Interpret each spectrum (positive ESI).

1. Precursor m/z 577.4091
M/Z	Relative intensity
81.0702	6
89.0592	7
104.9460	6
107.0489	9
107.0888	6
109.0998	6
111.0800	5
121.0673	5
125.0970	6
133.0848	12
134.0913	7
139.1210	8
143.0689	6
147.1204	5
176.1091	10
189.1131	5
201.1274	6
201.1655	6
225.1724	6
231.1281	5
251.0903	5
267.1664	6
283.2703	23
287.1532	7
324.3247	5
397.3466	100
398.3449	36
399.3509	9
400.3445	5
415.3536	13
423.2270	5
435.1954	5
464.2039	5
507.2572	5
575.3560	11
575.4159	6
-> The ion is C34H57O7+. RT = 417 s

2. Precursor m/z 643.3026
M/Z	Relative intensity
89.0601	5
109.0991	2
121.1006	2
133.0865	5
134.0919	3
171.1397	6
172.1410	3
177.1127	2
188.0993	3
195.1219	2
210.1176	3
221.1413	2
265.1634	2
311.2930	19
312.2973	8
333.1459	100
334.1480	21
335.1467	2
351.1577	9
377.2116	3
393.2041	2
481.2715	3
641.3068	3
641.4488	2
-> The ion is C40H44NaO6+. RT = 426 s

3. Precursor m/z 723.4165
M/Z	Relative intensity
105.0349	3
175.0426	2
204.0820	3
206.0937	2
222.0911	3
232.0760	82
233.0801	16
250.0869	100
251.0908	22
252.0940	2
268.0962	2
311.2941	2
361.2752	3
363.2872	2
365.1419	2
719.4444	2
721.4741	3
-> Fragment formulas: 250.0869 C16H12NO2+, 232.0760 C16H10NO+. The ion is C48H55N2O4+. RT = 434 s.
Chance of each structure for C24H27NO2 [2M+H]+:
- Octocrylene, CCCCC(CC)COC(=O)C(C#N)=C(c1ccccc1)c1ccccc1, p=0.30
- 2-ethylhexyl 2-isocyano-3,3-diphenylprop-2-enoate, [C-]#[N+]C(C(=O)OCC(CC)CCCC)=C(c1ccccc1)c1ccccc1, p=0.06
- octan-2-yl 2-cyano-3,3-diphenylprop-2-enoate, CCCCCCC(C)OC(=O)C(C#N)=C(c1ccccc1)c1ccccc1, p=0.05
- octyl 2-cyano-3,3-diphenylprop-2-enoate, CCCCCCCCOC(=O)C(C#N)=C(c1ccccc1)c1ccccc1, p=0.03
- something else, p=0.56

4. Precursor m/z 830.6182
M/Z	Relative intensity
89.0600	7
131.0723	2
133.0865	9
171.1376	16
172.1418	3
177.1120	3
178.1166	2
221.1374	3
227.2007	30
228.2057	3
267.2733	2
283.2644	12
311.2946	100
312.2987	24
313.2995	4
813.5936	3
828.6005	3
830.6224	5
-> Main product ions: 311.2946 C20H39O2+, 227.2007 C14H27O2+, 171.1376 C10H19O2+, 133.0865 C6H13O3+. Ion C42H88NO14+, likely [M+NH4]+ of C42H84O14; structure open. RT = 477 s.
Chance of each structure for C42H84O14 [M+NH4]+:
- CCCCCCCCCCCCCCCCCC(=O)OCCOCCOCCOCCOCCOCCOCCOCCOCCOCCOCCOCCO, p=0.49
- CC(CCC(C(=O)OCCOCCOCCOCCOCCOCCOCCOCCOCCOCCOCCOCCO)C(C)CC(C)(C)C)CC(C)(C)C, p=0.03
- something else, p=0.48

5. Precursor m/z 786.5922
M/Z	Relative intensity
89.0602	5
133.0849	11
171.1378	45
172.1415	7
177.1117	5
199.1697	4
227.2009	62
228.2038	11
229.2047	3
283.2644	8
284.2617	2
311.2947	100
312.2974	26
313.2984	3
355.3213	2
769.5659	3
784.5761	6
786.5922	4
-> Ion C40H84NO13+, likely [M+NH4]+ of C40H80O13; structure open. RT = 479 s.
Chance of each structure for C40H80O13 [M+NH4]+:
- CCCCCCCCCCCCCCCCCC(=O)OCCOCCOCCOCCOCCOCCOCCOCCOCCOCCOCCO, p=0.50
- CC(C)CCCCCCCCCCCCCCC(=O)OCCOCCOCCOCCOCCOCCOCCOCCOCCOCCOCCO (in silico), p=0.03
- something else, p=0.47

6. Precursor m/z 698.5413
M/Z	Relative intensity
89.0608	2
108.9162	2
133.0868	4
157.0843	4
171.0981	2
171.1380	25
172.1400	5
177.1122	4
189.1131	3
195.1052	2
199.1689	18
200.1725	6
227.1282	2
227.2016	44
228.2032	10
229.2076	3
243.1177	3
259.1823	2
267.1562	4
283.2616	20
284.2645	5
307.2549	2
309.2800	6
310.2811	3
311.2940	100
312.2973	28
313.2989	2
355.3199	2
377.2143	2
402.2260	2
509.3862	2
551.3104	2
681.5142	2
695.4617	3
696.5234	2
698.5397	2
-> Ion C36H76NO11+, likely [M+NH4]+ of C36H72O11; structure open. Class: Fatty Acyls. RT = 482 s.
Chance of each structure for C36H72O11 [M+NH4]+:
- CCCCCCCCCCCCCCCCCC(=O)OCCOCCOCCOCCOCCOCCOCCOCCOCCO, p=0.48
- something else, p=0.52

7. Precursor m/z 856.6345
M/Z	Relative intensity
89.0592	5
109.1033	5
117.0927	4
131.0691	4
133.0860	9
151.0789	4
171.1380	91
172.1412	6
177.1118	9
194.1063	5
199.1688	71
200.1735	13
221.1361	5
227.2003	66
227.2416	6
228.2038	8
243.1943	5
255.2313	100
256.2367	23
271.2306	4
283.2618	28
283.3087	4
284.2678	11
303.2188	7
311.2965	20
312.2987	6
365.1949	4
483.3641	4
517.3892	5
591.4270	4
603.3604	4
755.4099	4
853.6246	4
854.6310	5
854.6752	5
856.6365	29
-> Ion C44H90NO14+, likely [M+NH4]+ of C44H86O14; structure open. RT = 502 s.
Chance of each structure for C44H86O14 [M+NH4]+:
- CCCCCCCCCCCC(=O)OCCOCCOCCOCCOCCOCCOCCOCCOCCOCCOCCOC(=O)CCCCCCCCC, p=0.25
- CCCCCCCCCCCCCC(=O)OCCOCCOCCOCCOCCOCCOCCOCCOCCOCCOCCOC(=O)CCCCCCC (in silico), p=0.16
- something else, p=0.59

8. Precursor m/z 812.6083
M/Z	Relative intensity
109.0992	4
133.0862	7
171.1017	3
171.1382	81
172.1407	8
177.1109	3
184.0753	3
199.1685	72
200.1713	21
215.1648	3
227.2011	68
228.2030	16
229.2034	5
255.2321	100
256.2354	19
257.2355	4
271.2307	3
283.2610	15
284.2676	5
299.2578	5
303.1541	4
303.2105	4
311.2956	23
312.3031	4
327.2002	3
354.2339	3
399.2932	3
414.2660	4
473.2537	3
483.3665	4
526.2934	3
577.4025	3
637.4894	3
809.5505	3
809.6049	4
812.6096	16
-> Ion C42H86NO13+, likely [M+NH4]+ of C42H82O13; structure open. RT = 504 s.
Chance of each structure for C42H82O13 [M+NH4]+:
- CCCCCCCCCCCC(=O)OCCOCCOCCOCCOCCOCCOCCOCCOCCOCCOC(=O)CCCCCCCCC, p=0.32
- CCCCCCCCCCCCCC(=O)OCCOCCOCCOCCOCCOCCOCCOCCOCCOCCOC(=O)CCCCCCC (in silico), p=0.09
- something else, p=0.59

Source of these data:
Sample origin: Homo sapiens
Mass spectrometer: maXis
Preparation in this study: Skin sampled with 50% ethanol-soaked cotton swabs, extracted with 100% methanol, internal standards sulfamethizole and sulfachloropyridazine; reverse-phase C18 LC-MS, ESI positive, maXis Impact HD.
Clinical group: transplant recipients, chronic illness
Time: lab visit
Material: face skin swab
Extract: methanol 100%
Side: Left
Treatment: immunosuppressant therapy after organ transplant
Method: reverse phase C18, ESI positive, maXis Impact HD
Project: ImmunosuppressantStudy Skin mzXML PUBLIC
